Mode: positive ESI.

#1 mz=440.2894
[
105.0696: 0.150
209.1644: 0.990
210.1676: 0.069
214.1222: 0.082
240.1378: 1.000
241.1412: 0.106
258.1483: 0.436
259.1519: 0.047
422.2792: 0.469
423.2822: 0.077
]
Likely formula C26H37N3O3 ([M+H]+, ion C26H38N3O3+). (p = 0.75). Retention time: 226 s.

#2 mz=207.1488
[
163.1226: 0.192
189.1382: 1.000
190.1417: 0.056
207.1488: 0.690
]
Ion formula C12H19N2O+; adduct and structure open. (p = 0.99). Retention time: 228 s.

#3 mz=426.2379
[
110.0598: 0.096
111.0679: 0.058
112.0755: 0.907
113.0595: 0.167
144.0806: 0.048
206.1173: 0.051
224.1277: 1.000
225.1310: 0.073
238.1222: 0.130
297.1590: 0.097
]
Likely formula C24H31N3O4 ([M+H]+, ion C24H32N3O4+). (p = 0.71). Retention time: 228 s.

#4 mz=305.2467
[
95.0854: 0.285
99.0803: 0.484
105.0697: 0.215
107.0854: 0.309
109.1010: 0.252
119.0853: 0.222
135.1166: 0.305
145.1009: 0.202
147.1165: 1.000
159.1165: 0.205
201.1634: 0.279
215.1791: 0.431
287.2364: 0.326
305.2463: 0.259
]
Ion formula C20H33O2+; adduct and structure open. (p = 1.00). Retention time: 229 s.

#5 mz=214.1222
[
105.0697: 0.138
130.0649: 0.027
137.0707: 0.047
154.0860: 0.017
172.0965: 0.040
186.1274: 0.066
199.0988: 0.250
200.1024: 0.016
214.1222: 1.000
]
Ion formula C14H16NO+; adduct and structure open. (p = 0.98). Retention time: 230 s.

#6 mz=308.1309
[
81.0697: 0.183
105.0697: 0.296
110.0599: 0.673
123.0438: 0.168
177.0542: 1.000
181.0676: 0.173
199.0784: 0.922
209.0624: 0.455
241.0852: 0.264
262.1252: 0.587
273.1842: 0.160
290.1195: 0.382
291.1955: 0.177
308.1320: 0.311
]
Likely formula C16H21NO3S ([M+H]+, ion C16H22NO3S+). (p = 0.81). Retention time: 234 s.

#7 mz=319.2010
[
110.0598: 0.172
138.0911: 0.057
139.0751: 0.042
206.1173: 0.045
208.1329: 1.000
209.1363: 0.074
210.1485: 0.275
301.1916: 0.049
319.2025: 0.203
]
Best ion formula, uncertain: C18H27N2O3+. (p = 0.81). Retention time: 234 s.

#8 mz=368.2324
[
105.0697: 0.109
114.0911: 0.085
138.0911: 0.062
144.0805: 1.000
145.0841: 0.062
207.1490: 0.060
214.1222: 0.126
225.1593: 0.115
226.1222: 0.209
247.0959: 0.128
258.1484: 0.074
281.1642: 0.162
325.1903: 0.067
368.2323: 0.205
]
Best ion formula, uncertain: C22H30N3O2+. Class: Indoles and derivatives. (p = 0.66). Retention time: 235 s.

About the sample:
Species: Alternaria
Acquired on: Q Exactive
Preparation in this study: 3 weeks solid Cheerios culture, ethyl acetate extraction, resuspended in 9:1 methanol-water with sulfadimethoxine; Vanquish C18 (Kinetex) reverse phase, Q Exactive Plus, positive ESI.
Extract: ethyl acetate
Time: 3 weeks
Material: fungal culture extract
Method: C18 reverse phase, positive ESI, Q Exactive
Title: Chemical and Genetic Fungal Diversity
Repository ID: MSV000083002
